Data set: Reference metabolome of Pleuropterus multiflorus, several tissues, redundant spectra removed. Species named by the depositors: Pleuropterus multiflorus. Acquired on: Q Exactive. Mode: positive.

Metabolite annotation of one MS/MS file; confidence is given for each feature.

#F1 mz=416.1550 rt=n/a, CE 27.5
416.155,100% C18H26NO10+ precursor
254.103,88% C12H16NO5+
237.076,80% C12H13O5+
85.029,20% C4H5O2+
219.065,16% C12H11O4+
69.034,11% C4H5O+
195.066,9% C10H11O4+
97.029,8% C5H5O2+
177.055,5% C10H9O3+
209.081,5% C11H13O4+
Best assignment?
Ion formula probably C18H26NO10+.

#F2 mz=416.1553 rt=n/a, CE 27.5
416.155,100% C18H26NO10+ precursor
254.102,87% C12H16NO5+
237.076,72% C12H13O5+
85.029,17% C4H5O2+
219.065,14% C12H11O4+
69.034,10% C4H5O+
195.065,9% C10H11O4+
97.029,8% C5H5O2+
177.055,5% C10H9O3+
209.081,4% C11H13O4+
What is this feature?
Ion formula probably C18H26NO10+.

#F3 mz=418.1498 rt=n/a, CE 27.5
303.086,100% C16H15O6+
151.039,79% C8H7O3+
116.071,37% C5H10NO2+
123.044,30% C7H7O2+
70.066,19% C4H8N+
147.044,15% C9H7O2+
139.039,12% C7H7O3+
165.055,9% C9H9O3+
163.039,6% C9H7O3+
181.049,5% C9H9O4+
Annotation?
C21H24NO8+; most likely C21H23NO8 as [M+H]+. No structure assigned. Likely class: Flavonoids.
Structure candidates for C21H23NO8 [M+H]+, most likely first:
  O=C(O)C1CCCN1Cc1c(O)cc(O)c2c1OC(c1ccc(O)c(O)c1)C(O)C2 (in silico): 0.17
  something else: 0.83

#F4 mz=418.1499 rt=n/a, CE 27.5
303.087,100% C16H15O6+
151.039,53% C8H7O3+
123.044,31% C7H7O2+
147.044,17% C9H7O2+
139.039,13% C7H7O3+
116.071,9% C5H10NO2+
165.055,9% C9H9O3+
70.066,7% C4H8N+
76.022,7%
181.050,6% C9H9O4+
Best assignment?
The ion is C21H24NO8+. Likely class: Flavonoids.

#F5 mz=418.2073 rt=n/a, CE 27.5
120.081,100%
166.087,56% C9H12NO2+
103.055,6% C8H7+
Best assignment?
Formula only (level 4): ion C19H32NO9+; adduct uncertain.

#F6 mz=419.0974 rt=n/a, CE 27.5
287.055,100% C15H11O6+
73.029,13% C3H5O2+
153.018,4% C7H5O4+
Which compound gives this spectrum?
Kaempferol-3-O-arabinoside, C20H18O10, [M+H]+, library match (level 2). SMILES O=c1c(OC2OCC(O)C(O)C2O)c(-c2ccc(O)cc2)oc2cc(O)cc(O)c12 No standard was run, so an isomer is possible. Compound class: Phenylpropanoids and polyketides > Flavonoids.

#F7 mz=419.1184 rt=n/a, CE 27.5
287.055,100% C15H11O6+
197.045,77% C9H9O5+
257.065,60% C11H13O7+
239.055,52% C11H11O6+
85.029,28% C4H5O2+
179.034,17% C9H7O4+
209.045,17% C10H9O5+
221.045,16% C11H9O5+
73.029,14% C3H5O2+
225.039,12% C10H9O6+
Which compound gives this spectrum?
Ion formula probably C17H23O12+.

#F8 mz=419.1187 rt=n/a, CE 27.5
287.055,100% C15H11O6+
197.045,82% C9H9O5+
257.065,66% C11H13O7+
239.055,53% C11H11O6+
85.029,30% C4H5O2+
209.045,19% C10H9O5+
221.045,17% C11H9O5+
179.034,16% C9H7O4+
73.029,14% C3H5O2+
225.040,14% C10H9O6+
Identity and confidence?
Ion formula probably C17H23O12+.

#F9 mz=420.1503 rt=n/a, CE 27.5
197.045,100% C9H9O5+
85.029,29% C4H5O2+
179.034,13% C9H7O4+
359.097,13% C15H19O10+ (loss of C2H7NO)
97.029,10% C5H5O2+
145.050,10% C6H9O4+
169.050,9% C8H9O4+
69.034,7% C4H5O+
127.039,7% C6H7O3+
151.039,6% C8H7O3+
Which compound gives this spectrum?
Ion formula probably C17H26NO11+.

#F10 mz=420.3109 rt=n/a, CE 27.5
420.311,100% C25H42NO4+ precursor
191.070,77% C11H11O3+
147.044,59% C9H7O2+
256.264,41% C16H34NO+
88.076,18% C4H10NO+
102.092,12% C5H12NO+
70.066,11% C4H8N+
57.071,5% C4H9+
91.055,5% C7H7+
Annotation?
Ion formula probably C25H42NO4+.

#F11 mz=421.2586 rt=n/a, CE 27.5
421.259,100% C24H37O6+ precursor
329.211,91% C21H29O3+ (loss of C3H8O3)
403.248,62% C24H35O5+ (loss of H2O)
67.055,62% C5H7+
95.050,56% C6H7O+
91.055,48% C7H7+
79.055,41% C6H7+
81.071,33% C6H9+
93.070,30% C7H9+
55.055,26% C4H7+
Identity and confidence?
The ion is C24H37O6+.

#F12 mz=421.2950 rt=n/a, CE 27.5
421.295,100% C25H41O5+ precursor
347.258,81% C22H35O3+ (loss of C3H6O2)
135.081,29% C9H11O+
57.071,27% C4H9+
81.071,23% C6H9+
365.269,18% C22H37O4+ (loss of C3H4O)
109.065,17% C7H9O+
137.060,17% C8H9O2+
93.070,17% C7H9+
95.086,16% C7H11+
What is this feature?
The ion is C25H41O5+.

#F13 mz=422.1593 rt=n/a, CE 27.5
97.065,100% C6H9O+
293.117,40% C11H21N2O5S+
162.022,33% C5H8NO3S+
276.090,31% C11H18NO5S+
190.090,31% C8H16NO2S+
116.017,29% C4H6NOS+
258.080,25% C11H16NO4S+
84.045,25% C4H6NO+
69.071,25% C5H9+
55.019,23% C3H3O+
Which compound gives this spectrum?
C16H28N3O8S+; most likely C16H27N3O8S as [M+H]+. No structure assigned. Likely class: Carboxylic acids and derivatives.
Structure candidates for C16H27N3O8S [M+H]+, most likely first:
  CCCC(CC(=O)O)SCC(NC(=O)CCC(N)C(=O)O)C(=O)NCC(=O)O (in silico): 0.11
  CCC(O)C(CC=O)SCC(NC(=O)CCC(N)C(=O)O)C(=O)NCC(=O)O (in silico): 0.03
  something else: 0.86

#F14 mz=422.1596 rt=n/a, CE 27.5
97.065,100% C6H9O+
293.117,55% C11H21N2O5S+
190.090,33% C8H16NO2S+
162.022,32% C5H8NO3S+
276.090,29% C11H18NO5S+
116.017,28% C4H6NOS+
84.045,26% C4H6NO+
258.080,26% C11H16NO4S+
55.019,25% C3H3O+
69.071,25% C5H9+
What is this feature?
C16H28N3O8S+; most likely C16H27N3O8S as [M+H]+. No structure assigned. Likely class: Carboxylic acids and derivatives.
Structure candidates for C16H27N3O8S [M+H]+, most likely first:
  CCCC(CC(=O)O)SCC(NC(=O)CCC(N)C(=O)O)C(=O)NCC(=O)O (in silico): 0.11
  CCC(O)C(CC=O)SCC(NC(=O)CCC(N)C(=O)O)C(=O)NCC(=O)O (in silico): 0.03
  something else: 0.86

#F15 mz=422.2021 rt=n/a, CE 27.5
181.086,100% C10H13O3+
243.123,23% C12H19O5+
225.112,20% C12H17O4+
207.102,7% C12H15O3+
195.102,6% C11H15O3+
148.052,5%
Identity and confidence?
C18H32NO10+; most likely C18H28O10 as [M+NH4]+. No structure assigned.

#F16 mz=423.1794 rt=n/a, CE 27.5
293.117,100% C11H21N2O5S+
149.074,47% C5H13N2OS+
405.170,33% C17H29N2O7S+ (loss of H2O)
102.038,23% C4H8NS+
126.055,18% C6H8NO2+
78.038,13% C2H8NS+
132.048,12% C5H10NOS+
103.039,11% C4H7O3+
180.066,11% C9H10NO3+
131.064,11% C5H11N2S+
Identity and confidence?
C17H31N2O8S+; most likely C17H30N2O8S as [M+H]+. No structure assigned.
Structure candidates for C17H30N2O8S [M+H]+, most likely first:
  CC(C)(CO)C(O)C(=O)NCCC(=O)NCCSC(=O)CC(O)CCC(=O)O: 0.11
  CC(O)(CC(=O)O)CC(=O)SCCNC(=O)CCNC(=O)C(O)C(C)(C)CO (in silico): 0.05
  something else: 0.84

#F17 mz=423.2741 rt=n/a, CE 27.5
67.055,100% C5H7+
81.071,94% C6H9+
93.070,81% C7H9+
79.055,68% C6H7+
95.086,57% C7H11+
91.055,52% C7H7+
107.086,52% C8H11+
105.070,52% C8H9+
131.086,42% C10H11+
119.086,36% C9H11+
Which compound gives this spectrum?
The ion is C24H39O6+.

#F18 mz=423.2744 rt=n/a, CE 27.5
81.071,100% C6H9+
93.071,97% C7H9+
97.029,93% C5H5O2+
67.055,91% C5H7+
79.055,84% C6H7+
95.086,74% C7H11+
121.102,64% C9H13+
261.222,59% C18H29O+
107.086,49% C8H11+
91.055,44% C7H7+
Identity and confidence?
The ion is C24H39O6+.

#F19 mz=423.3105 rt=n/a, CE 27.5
423.311,100% C25H43O5+ precursor
123.081,37% C8H11O+
179.143,27% C12H19O+
331.264,22% C22H35O2+ (loss of C3H8O3)
81.071,15% C6H9+
67.055,12% C5H7+
95.086,12% C7H11+
109.065,11% C7H9O+
93.071,10% C7H9+
107.086,9% C8H11+
Identity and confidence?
C25H43O5+; most likely C25H42O5 as [M+H]+. No structure assigned.
Structure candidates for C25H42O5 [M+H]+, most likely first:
  CCCCCc1oc(C=CCCCCCCCCC(=O)OCC(O)CO)c(C)c1C (in silico): 0.16
  something else: 0.84

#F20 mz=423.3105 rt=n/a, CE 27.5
423.311,100% C25H43O5+ precursor
123.081,43%
179.143,26% C12H19O+
331.263,24% C22H35O2+ (loss of C3H8O3)
81.071,19% C6H9+
95.086,16% C7H11+
67.055,13% C5H7+
93.071,12% C7H9+
69.071,11% C5H9+
109.065,10%
Which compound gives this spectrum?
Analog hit: MG 18:3 | [M+H]+ | delta +70.0419 | +C4H6O. Likely C25H42O5, observed as [M+H]+. The link is tentative.

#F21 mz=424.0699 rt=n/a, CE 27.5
153.018,100% C7H5O4+
240.033,50% C10H10NO4S+
317.011,28% C15H9O6S+
194.027,16% C9H8NO2S+
271.006,14%
155.016,13% C7H7O2S+
319.027,9% C15H11O6S+
88.040,9% C3H6NO2+
406.059,8% C18H16NO8S+ (loss of H2O)
307.027,6% C14H11O6S+
Best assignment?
C18H18NO9S+; most likely C18H17NO9S as [M+H]+. No structure assigned.
Structure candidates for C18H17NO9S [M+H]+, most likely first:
  NC(CSc1c(C2Oc3cc(O)cc(O)c3C(=O)C2O)ccc(O)c1O)C(=O)O (in silico): 0.11
  NC(CSc1cc(C2Oc3cc(O)cc(O)c3C(=O)C2O)cc(O)c1O)C(=O)O (in silico): 0.03
  something else: 0.86

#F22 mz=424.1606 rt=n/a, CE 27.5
107.050,100% C7H7O+
120.045,6%
Which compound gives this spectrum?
Ion formula probably C20H26NO9+.
Structure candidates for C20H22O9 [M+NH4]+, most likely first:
  omega-Salicoyisalicin, O=C(OCc1ccccc1OC1OC(CO)C(O)C(O)C1O)c1ccccc1O: 0.05
  O=C(OCc1ccccc1OC1OC(CO)C(O)C(O)C1O)c1ccc(O)cc1: 0.05
  something else: 0.90

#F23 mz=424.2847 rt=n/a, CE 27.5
424.285,100% C27H38NO3+ precursor
332.222,88% C20H30NO3+ (loss of C7H8)
105.070,25% C8H9+
154.086,24% C8H12NO2+
119.086,21% C9H11+
70.066,17% C4H8N+
128.071,15% C6H10NO2+
145.101,15% C11H13+
100.076,14% C5H10NO+
131.086,14% C10H11+
Annotation?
The ion is C27H38NO3+.

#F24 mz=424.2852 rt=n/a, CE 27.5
424.284,100% C27H38NO3+ precursor
332.222,82% C20H30NO3+ (loss of C7H8)
105.070,31% C8H9+
154.087,26% C8H12NO2+
67.055,20% C5H7+
119.086,20% C9H11+
70.066,19% C4H8N+
93.071,17% C7H9+
145.102,17% C11H13+
81.071,17% C6H9+
What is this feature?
The ion is C27H38NO3+.

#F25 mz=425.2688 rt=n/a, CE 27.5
83.086,100% C6H11+
407.258,100% C27H35O3+ (loss of H2O)
95.050,98% C6H7O+
55.055,97% C4H7+
105.070,76% C8H9+
107.086,71% C8H11+
97.066,52% C6H9O+
157.101,50% C12H13+
93.071,48% C7H9+
119.086,47% C9H11+
Identity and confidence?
The ion is C27H37O4+.

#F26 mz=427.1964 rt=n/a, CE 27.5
427.196,100% C21H31O9+ precursor
81.034,30% C5H5O+
207.138,26% C13H19O2+
307.154,23% C17H23O5+
289.144,23% C17H21O4+
325.164,22% C17H25O6+
81.071,18% C6H9+
93.070,18% C7H9+
91.055,15% C7H7+
67.055,15% C5H7+
Best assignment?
Ion formula probably C21H31O9+.

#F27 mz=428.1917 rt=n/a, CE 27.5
248.128,100% C14H18NO3+
410.181,42% C20H28NO8+ (loss of H2O)
428.192,23% C20H30NO9+ precursor
230.118,19% C14H16NO2+
189.091,17% C12H13O2+
217.086,6% C13H13O3+
163.039,6% C9H7O3+
191.071,6% C11H11O3+
266.137,3%
Best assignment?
C20H30NO9+; most likely C20H29NO9 as [M+H]+. No structure assigned.

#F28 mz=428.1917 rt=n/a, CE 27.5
248.128,100% C14H18NO3+
410.181,41% C20H28NO8+ (loss of H2O)
428.192,24% C20H30NO9+ precursor
230.118,22% C14H16NO2+
189.091,17% C12H13O2+
217.086,6% C13H13O3+
163.039,6% C9H7O3+
191.070,5% C11H11O3+
Best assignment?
The ion is C20H30NO9+.

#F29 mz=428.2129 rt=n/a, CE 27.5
85.029,100% C4H5O2+
145.050,61% C6H9O4+
163.060,28% C6H11O5+
127.039,26% C6H7O3+
97.029,24% C5H5O2+
69.071,22% C5H9+
69.034,15% C4H5O+
70.066,9%
61.029,9% C2H5O2+
163.040,7% C9H7O3+
What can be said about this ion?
C17H34NO11+; most likely C17H30O11 as [M+NH4]+. No structure assigned. Likely class: Fatty Acyls.
Structure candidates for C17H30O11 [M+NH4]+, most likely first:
  CC(C)=CCOC1OC(COC2OC(CO)C(O)C(O)C2O)C(O)C(O)C1O: 0.35
  Lentztrehalose B, CC(C)=CCOC1C(CO)OC(OC2OC(CO)C(O)C(O)C2O)C(O)C1O: 0.03
  something else: 0.62

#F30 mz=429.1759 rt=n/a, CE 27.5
197.045,100% C9H9O5+
267.123,46% C14H19O5+
179.034,22% C9H7O4+
85.029,17% C4H5O2+
169.050,15% C8H9O4+
151.039,9% C8H7O3+
69.034,6% C4H5O+
97.029,6% C5H5O2+
123.044,5% C7H7O2+
127.039,4%
Annotation?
C20H29O10+; most likely C20H28O10 as [M+H]+. No structure assigned. Likely class: Organooxygen compounds.
